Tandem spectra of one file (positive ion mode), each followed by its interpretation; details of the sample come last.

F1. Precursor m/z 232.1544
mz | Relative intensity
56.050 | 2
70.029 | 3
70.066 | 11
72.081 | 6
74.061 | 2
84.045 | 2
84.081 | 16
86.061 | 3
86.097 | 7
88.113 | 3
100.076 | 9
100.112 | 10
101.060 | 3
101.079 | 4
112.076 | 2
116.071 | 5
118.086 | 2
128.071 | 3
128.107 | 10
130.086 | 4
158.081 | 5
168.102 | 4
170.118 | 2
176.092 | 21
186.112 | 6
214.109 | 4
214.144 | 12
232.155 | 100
Ion formula probably C11H22NO4+. tR 26 s.
Peak formulas, by exact mass: 232.155 = C11H22NO4+ precursor; 214.144 = C11H20NO3+ (H2O lost); 186.112 = C9H16NO3+ (C2H6O lost); 176.092 = C7H14NO4+ (C4H8 lost); 170.118 = C9H16NO2+ (C2H6O2 lost); 168.102 = C9H14NO2+ (C2H8O2 lost); 158.081 = C7H12NO3+ (C4H10O lost); 130.086 = C6H12NO2+ (C5H10O2 lost); 128.107 = C7H14NO+ (C4H8O3 lost); 128.071 = C6H10NO2+ (C5H12O2 lost); 118.086 = C5H12NO2+ (C6H10O2 lost); 116.071 = C5H10NO2+ (C6H12O2 lost); 112.076 = C6H10NO+ (C5H12O3 lost); 101.060 = C5H9O2+ (C6H13NO2 lost); 100.112 = C6H14N+ (C5H8O4 lost); 100.076 = C5H10NO+ (C6H12O3 lost); 88.113 = C5H14N+ (C6H8O4 lost); 86.097 = C5H12N+ (C6H10O4 lost); 86.061 = C4H8NO+ (C7H14O3 lost); 84.081 = C5H10N+ (C6H12O4 lost); 84.045 = C4H6NO+ (C7H16O3 lost); 74.061 = C3H8NO+ (C8H14O3 lost); 72.081 = C4H10N+ (C7H12O4 lost); 70.066 = C4H8N+ (C7H14O4 lost); 70.029 = C3H4NO+ (C8H18O3 lost); 56.050 = C3H6N+ (C8H16O4 lost)

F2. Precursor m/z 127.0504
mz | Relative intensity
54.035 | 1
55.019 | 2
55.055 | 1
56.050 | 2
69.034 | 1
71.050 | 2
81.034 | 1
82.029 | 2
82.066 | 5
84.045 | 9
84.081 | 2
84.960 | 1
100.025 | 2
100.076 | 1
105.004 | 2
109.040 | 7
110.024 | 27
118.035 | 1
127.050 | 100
Formula C5H6N2O2, ion [M+H]+. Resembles Thymine (c1(=O)[nH]c(=O)[nH]cc1C) but not peak for peak; possibly an isomer. (Organoheterocyclic compounds / Diazines). tR 27 s.
Peak formulas, by exact mass: 127.050 = C5H7N2O2+ precursor; 110.024 = C5H4NO2+ (NH3 lost); 109.040 = C5H5N2O+ (H2O lost); 84.045 = C4H6NO+ (HNCO lost); 82.029 = C4H4NO+ (CH3NO lost); 56.050 = C3H6N+ (C2HNO2 lost); 54.035 = C3H4N+ (C2H3NO2 lost)

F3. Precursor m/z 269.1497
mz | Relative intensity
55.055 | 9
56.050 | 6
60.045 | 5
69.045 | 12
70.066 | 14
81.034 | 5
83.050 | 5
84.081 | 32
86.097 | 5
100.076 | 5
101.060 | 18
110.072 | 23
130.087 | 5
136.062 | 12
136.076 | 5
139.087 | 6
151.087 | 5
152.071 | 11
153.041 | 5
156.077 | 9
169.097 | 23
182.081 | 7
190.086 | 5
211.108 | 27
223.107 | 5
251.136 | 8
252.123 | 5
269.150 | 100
Ion formula probably C13H21N2O4+. tR 27 s.
Peak formulas, by exact mass: 269.150 = C13H21N2O4+ precursor; 252.123 = C13H18NO4+ (NH3 lost); 223.107 = C11H15N2O3+ (C2H6O lost); 211.108 = C10H15N2O3+ (C3H6O lost); 190.086 = C11H12NO2+ (C2H9NO2 lost); 182.081 = C9H12NO3+ (C4H9NO lost); 169.097 = C8H13N2O2+ (C5H8O2 lost); 152.071 = C8H10NO2+ (C5H11NO2 lost); 151.087 = C8H11N2O+ (C5H10O3 lost); 139.087 = C7H11N2O+ (C6H10O3 lost); 136.076 = C8H10NO+ (C5H11NO3 lost); 130.087 = C6H12NO2+ (C7H9NO2 lost); 101.060 = C5H9O2+ (C8H12N2O2 lost); 100.076 = C5H10NO+ (C8H11NO3 lost); 86.097 = C5H12N+ (C8H9NO4 lost); 84.081 = C5H10N+ (C8H11NO4 lost); 83.050 = C5H7O+ (C8H14N2O3 lost); 81.034 = C5H5O+ (C8H16N2O3 lost); 70.066 = C4H8N+ (C9H13NO4 lost); 69.045 = C3H5N2+; 60.045 = C2H6NO+; 56.050 = C3H6N+; 55.055 = C4H7+

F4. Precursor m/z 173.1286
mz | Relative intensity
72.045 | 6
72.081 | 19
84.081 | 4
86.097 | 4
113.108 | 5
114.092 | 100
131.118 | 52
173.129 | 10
Level 2: N-(4-acetamidobutyl)acetamide | C8H16N2O2 | [M+H]+ | CC(=O)NCCCCNC(C)=O. (Organic acids and derivatives / Carboxylic acids and derivatives). tR 27 s.
Peak formulas, by exact mass: 173.129 = C8H17N2O2+ precursor; 131.118 = C6H15N2O+ (C2H2O lost); 114.092 = C6H12NO+ (C2H5NO lost); 113.108 = C6H13N2+ (C2H4O2 lost); 86.097 = C5H12N+ (C3H5NO2 lost); 84.081 = C5H10N+ (C3H7NO2 lost); 72.081 = C4H10N+ (C4H7NO2 lost); 72.045 = C3H6NO+ (C5H11NO lost)

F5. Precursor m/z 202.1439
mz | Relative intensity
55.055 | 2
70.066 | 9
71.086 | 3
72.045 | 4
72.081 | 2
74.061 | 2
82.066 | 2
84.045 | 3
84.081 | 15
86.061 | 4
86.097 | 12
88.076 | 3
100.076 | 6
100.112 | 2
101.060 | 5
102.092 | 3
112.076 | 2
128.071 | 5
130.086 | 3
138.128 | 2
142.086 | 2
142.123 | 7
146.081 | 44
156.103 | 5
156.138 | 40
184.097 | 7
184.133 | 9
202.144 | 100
Composition C10H20NO3+; not identified further. tR 28 s.
Peak formulas, by exact mass: 202.144 = C10H20NO3+ precursor; 184.133 = C10H18NO2+ (H2O lost); 156.138 = C9H18NO+ (CH2O2 lost); 156.103 = C8H14NO2+ (C2H6O lost); 146.081 = C6H12NO3+ (C4H8 lost); 142.123 = C8H16NO+ (C2H4O2 lost); 142.086 = C7H12NO2+ (C3H8O lost); 138.128 = C9H16N+ (CH2O2 + H2O lost); 130.086 = C6H12NO2+ (C4H8O lost); 128.071 = C6H10NO2+ (C4H10O lost); 112.076 = C6H10NO+ (C4H10O2 lost); 102.092 = C5H12NO+ (C5H8O2 lost); 101.060 = C5H9O2+ (C5H11NO lost); 100.112 = C6H14N+ (C4H6O3 lost); 100.076 = C5H10NO+ (C5H10O2 lost); 88.076 = C4H10NO+ (C6H10O2 lost); 86.097 = C5H12N+ (C5H8O3 lost); 86.061 = C4H8NO+ (C6H12O2 lost); 84.081 = C5H10N+ (C5H10O3 lost); 84.045 = C4H6NO+ (C6H14O2 lost); 82.066 = C5H8N+ (C5H12O3 lost); 74.061 = C3H8NO+ (C7H12O2 lost); 72.081 = C4H10N+ (C6H10O3 lost); 72.045 = C3H6NO+ (C7H14O2 lost); 71.086 = C5H11+ (C5H9NO3 lost); 70.066 = C4H8N+ (C6H12O3 lost); 55.055 = C4H7+ (C6H13NO3 lost)

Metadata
Sample origin: Rattus norvegicus
Acquired on: Q Exactive
Method: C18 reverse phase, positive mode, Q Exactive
Strain: Sprague Dawley
Time: time point 1
Extract: methanol-water methanol-water (1:1)
Material: feces
Treatment: control diet
Latitude and longitude as deposited: 42.06 N, 87.67 W
Study: ONR Primary - Stool and Plasma
